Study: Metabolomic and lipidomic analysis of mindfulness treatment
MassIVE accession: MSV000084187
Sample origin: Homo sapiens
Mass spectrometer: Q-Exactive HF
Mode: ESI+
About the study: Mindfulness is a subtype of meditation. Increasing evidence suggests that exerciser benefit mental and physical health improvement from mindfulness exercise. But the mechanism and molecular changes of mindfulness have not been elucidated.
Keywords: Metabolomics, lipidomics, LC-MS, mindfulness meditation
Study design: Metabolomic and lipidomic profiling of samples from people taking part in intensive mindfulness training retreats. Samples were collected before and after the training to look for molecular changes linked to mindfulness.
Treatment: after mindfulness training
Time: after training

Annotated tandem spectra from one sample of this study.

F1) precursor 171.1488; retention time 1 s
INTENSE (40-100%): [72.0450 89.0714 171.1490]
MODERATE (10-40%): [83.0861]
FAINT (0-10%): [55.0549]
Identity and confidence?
Ion C9H19N2O+, likely [M+H]+ of C9H18N2O; structure open. Estimated probability 0.91.
Annotated peaks: 171.1490 C9H19N2O+ precursor | 89.0714 C3H9N2O+ loss of C6H10 | 83.0861 C6H11+ loss of C3H8N2O | 72.0450 C3H6NO+ loss of C6H13N | 55.0549 C4H7+
Ranked candidates for C9H18N2O [M+H]+: 0.28 3-Cyclohexyl-1,1-dimethylurea, CN(C)C(=O)NC1CCCCC1 | 0.72 not listed

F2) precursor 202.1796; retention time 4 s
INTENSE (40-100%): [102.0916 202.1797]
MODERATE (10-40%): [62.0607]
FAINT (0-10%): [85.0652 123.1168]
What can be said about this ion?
C11H23NO2, seen as [M+H]+. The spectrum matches 4-Hydroxy-1-(2-hydroxyethyl)-2,2,6,6-tetramethylpiperidine, CC1(C)CC(O)CC(C)(C)N1CCO (MSI level 2).
Annotated peaks: 202.1797 C11H24NO2+ precursor | 123.1168 C9H15+ loss of C2H9NO2 | 102.0916 C5H12NO+ | 85.0652 C5H9O+ | 62.0607 C2H8NO+

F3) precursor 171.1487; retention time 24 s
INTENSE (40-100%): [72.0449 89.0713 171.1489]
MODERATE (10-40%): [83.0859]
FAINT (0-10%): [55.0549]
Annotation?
Ion C9H19N2O+, likely [M+H]+ of C9H18N2O; structure open. Estimated probability 0.91.
Annotated peaks: 171.1489 C9H19N2O+ precursor | 89.0713 C3H9N2O+ loss of C6H10 | 83.0859 C6H11+ loss of C3H8N2O | 72.0449 C3H6NO+ loss of C6H13N | 55.0549 C4H7+
Ranked candidates for C9H18N2O [M+H]+: 0.28 3-Cyclohexyl-1,1-dimethylurea, CN(C)C(=O)NC1CCCCC1 | 0.72 not listed

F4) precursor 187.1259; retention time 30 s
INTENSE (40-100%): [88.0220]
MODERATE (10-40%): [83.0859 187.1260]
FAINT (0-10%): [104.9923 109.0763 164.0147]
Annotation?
Ion C9H19N2S+, likely [M+H]+ of C9H18N2S; structure open. Estimated probability 0.92.
Annotated peaks: 187.1260 C9H19N2S+ precursor | 109.0763 C6H9N2+ loss of C3H10S | 88.0220 C3H6NS+ loss of C6H13N | 83.0859 C6H11+
Ranked candidates for C9H18N2S [M+H]+: 0.06 3-cyclohexyl-1,1-dimethylthiourea, CN(C)C(=S)NC1CCCCC1 | 0.04 N,4-diethyl-4-methyl-1,3-thiazinan-2-imine, CCN=C1NC(C)(CC)CCS1 | 0.03 CSCC(N)=NC1CCCCC1 (in silico) | 0.87 not listed

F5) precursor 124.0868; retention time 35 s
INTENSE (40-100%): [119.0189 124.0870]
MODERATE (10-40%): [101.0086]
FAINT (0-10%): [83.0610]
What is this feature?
Not annotated.

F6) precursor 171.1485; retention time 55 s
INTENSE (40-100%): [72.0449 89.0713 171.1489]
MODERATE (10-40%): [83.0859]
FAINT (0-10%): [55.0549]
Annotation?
Ion C9H19N2O+, likely [M+H]+ of C9H18N2O; structure open. Estimated probability 0.91.
Annotated peaks: 171.1489 C9H19N2O+ precursor | 89.0713 C3H9N2O+ loss of C6H10 | 83.0859 C6H11+ loss of C3H8N2O | 72.0449 C3H6NO+ loss of C6H13N | 55.0549 C4H7+
Ranked candidates for C9H18N2O [M+H]+: 0.28 3-Cyclohexyl-1,1-dimethylurea, CN(C)C(=O)NC1CCCCC1 | 0.72 not listed

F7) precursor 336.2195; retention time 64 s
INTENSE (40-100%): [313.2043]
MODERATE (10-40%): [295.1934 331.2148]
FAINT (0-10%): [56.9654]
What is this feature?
No annotation.

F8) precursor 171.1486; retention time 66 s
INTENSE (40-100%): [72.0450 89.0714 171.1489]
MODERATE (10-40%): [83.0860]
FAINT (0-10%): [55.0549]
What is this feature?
Ion C9H19N2O+, likely [M+H]+ of C9H18N2O; structure open. Estimated probability 0.91.
Annotated peaks: 171.1489 C9H19N2O+ precursor | 89.0714 C3H9N2O+ loss of C6H10 | 83.0860 C6H11+ loss of C3H8N2O | 72.0450 C3H6NO+ loss of C6H13N | 55.0549 C4H7+
Ranked candidates for C9H18N2O [M+H]+: 0.28 3-Cyclohexyl-1,1-dimethylurea, CN(C)C(=O)NC1CCCCC1 | 0.72 not listed

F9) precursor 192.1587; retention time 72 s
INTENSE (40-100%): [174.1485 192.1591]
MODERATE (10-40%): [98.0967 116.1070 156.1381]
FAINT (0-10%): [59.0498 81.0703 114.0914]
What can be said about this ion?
Putatively Triisopropanolamine (C9H21NO3, [M+H]+): CC(O)CN(CC(C)O)CC(C)O Stereochemistry is not determined.
Annotated peaks: 192.1591 C9H22NO3+ precursor | 174.1485 C9H20NO2+ loss of H2O | 156.1381 C9H18NO+ loss of 2 H2O | 116.1070 C6H14NO+ loss of C3H8O2 | 114.0914 C6H12NO+ loss of C3H10O2 | 98.0967 C6H12N+ loss of C3H10O3 | 81.0703 C6H9+ | 59.0498 C3H7O+

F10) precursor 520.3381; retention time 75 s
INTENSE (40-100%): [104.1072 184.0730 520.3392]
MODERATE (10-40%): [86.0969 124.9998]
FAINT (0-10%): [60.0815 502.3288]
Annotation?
LPC 18:2, C26H50NO7P, [M+H]+; lysophosphatidylcholine by its class-specific fragments.
Annotated peaks: 520.3392 C26H51NO7P+ precursor | 502.3288 C26H49NO6P+ loss of H2O | 184.0730 C5H15NO4P+ | 124.9998 C2H6O4P+ | 104.1072 C5H14NO+ | 86.0969 C5H12N+ | 60.0815 C3H10N+

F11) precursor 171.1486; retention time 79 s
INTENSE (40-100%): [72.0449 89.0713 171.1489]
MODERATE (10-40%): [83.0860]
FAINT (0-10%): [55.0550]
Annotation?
Ion C9H19N2O+, likely [M+H]+ of C9H18N2O; structure open. Estimated probability 0.91.
Annotated peaks: 171.1489 C9H19N2O+ precursor | 89.0713 C3H9N2O+ loss of C6H10 | 83.0860 C6H11+ loss of C3H8N2O | 72.0449 C3H6NO+ loss of C6H13N | 55.0550 C4H7+
Ranked candidates for C9H18N2O [M+H]+: 0.28 3-Cyclohexyl-1,1-dimethylurea, CN(C)C(=O)NC1CCCCC1 | 0.72 not listed

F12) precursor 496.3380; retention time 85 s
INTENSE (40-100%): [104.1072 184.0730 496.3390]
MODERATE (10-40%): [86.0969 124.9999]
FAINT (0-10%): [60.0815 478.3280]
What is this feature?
LPC 16:0, C24H50NO7P, [M+H]+; lysophosphatidylcholine by its class-specific fragments.
Annotated peaks: 496.3390 C24H51NO7P+ precursor | 478.3280 C24H49NO6P+ loss of H2O | 184.0730 C5H15NO4P+ | 124.9999 C2H6O4P+ | 104.1072 C5H14NO+ | 86.0969 C5H12N+ | 60.0815 C3H10N+

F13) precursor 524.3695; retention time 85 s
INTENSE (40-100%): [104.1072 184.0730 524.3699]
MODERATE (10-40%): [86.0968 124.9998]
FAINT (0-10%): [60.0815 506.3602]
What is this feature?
Fragments are those of a lysophosphatidylcholine. Mass fits LPC 18:0, C26H54NO7P, as [M+H]+. The spectrum gives chain length, not branching or attachment site.
Annotated peaks: 524.3699 C26H55NO7P+ precursor | 506.3602 C26H53NO6P+ loss of H2O | 184.0730 C5H15NO4P+ | 124.9998 C2H6O4P+ | 104.1072 C5H14NO+ | 86.0968 C5H12N+ | 60.0815 C3H10N+

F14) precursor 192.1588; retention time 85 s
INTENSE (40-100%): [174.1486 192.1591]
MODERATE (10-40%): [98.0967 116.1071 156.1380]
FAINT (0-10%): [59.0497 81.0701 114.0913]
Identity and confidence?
C9H21NO3, seen as [M+H]+. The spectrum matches Triisopropanolamine, CC(O)CN(CC(C)O)CC(C)O (MSI level 2).
Annotated peaks: 192.1591 C9H22NO3+ precursor | 174.1486 C9H20NO2+ loss of H2O | 156.1380 C9H18NO+ loss of 2 H2O | 116.1071 C6H14NO+ loss of C3H8O2 | 114.0913 C6H12NO+ loss of C3H10O2 | 98.0967 C6H12N+ loss of C3H10O3 | 81.0701 C6H9+ | 59.0497 C3H7O+

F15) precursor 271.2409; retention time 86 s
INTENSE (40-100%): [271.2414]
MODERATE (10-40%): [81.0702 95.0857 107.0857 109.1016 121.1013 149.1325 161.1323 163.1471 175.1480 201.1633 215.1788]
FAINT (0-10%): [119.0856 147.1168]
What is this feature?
Ion formula C20H31+; adduct and structure open. Estimated probability 1.00.
Annotated peaks: 271.2414 C20H31+ precursor | 215.1788 C16H23+ loss of C4H8 | 201.1633 C15H21+ loss of C5H10 | 175.1480 C13H19+ loss of C7H12 | 161.1323 C12H17+ | 149.1325 C11H17+ | 147.1168 C11H15+ | 121.1013 C9H13+ | 119.0856 C9H11+ | 109.1016 C8H13+ | 107.0857 C8H11+ | 95.0857 C7H11+ | 81.0702 C6H9+

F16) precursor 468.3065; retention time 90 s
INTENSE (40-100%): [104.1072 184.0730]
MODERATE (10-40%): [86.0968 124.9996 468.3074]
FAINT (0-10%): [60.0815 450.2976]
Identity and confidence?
[M+H]+ of LPC 14:0, C22H46NO7P (rule-based lipid annotation).
Annotated peaks: 468.3074 C22H47NO7P+ precursor | 450.2976 C22H45NO6P+ loss of H2O | 184.0730 C5H15NO4P+ | 124.9996 C2H6O4P+ | 104.1072 C5H14NO+ | 86.0968 C5H12N+ | 60.0815 C3H10N+

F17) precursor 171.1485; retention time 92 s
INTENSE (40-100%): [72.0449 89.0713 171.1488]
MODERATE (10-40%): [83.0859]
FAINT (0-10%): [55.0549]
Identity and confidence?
Ion C9H19N2O+, likely [M+H]+ of C9H18N2O; structure open. Estimated probability 0.91.
Annotated peaks: 171.1488 C9H19N2O+ precursor | 89.0713 C3H9N2O+ loss of C6H10 | 83.0859 C6H11+ loss of C3H8N2O | 72.0449 C3H6NO+ loss of C6H13N | 55.0549 C4H7+
Ranked candidates for C9H18N2O [M+H]+: 0.28 3-Cyclohexyl-1,1-dimethylurea, CN(C)C(=O)NC1CCCCC1 | 0.72 not listed

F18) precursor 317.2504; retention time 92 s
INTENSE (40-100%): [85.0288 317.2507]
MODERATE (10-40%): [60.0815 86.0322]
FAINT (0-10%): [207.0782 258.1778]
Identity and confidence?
No confident match or formula.

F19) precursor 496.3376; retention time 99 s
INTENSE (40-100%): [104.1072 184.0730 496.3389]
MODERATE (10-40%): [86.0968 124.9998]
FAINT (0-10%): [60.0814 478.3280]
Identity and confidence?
lysophosphatidylcholine; LPC 16:0; C24H50NO7P; [M+H]+.
Annotated peaks: 496.3389 C24H51NO7P+ precursor | 478.3280 C24H49NO6P+ loss of H2O | 184.0730 C5H15NO4P+ | 124.9998 C2H6O4P+ | 104.1072 C5H14NO+ | 86.0968 C5H12N+ | 60.0814 C3H10N+

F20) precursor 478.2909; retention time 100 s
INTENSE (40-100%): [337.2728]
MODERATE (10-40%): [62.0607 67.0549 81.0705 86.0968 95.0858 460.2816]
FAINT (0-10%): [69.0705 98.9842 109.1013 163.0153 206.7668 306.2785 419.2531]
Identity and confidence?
LPE 18:2, C23H44NO7P, [M+H]+; lysophosphatidylethanolamine by its class-specific fragments. The chain is known only by its carbons and double bonds.
Annotated peaks: 460.2816 C23H43NO6P+ loss of H2O | 337.2728 C21H37O3+ | 306.2785 C20H36NO+ | 95.0858 C7H11+ | 81.0705 C6H9+ | 67.0549 C5H7+ | 62.0607 C2H8NO+
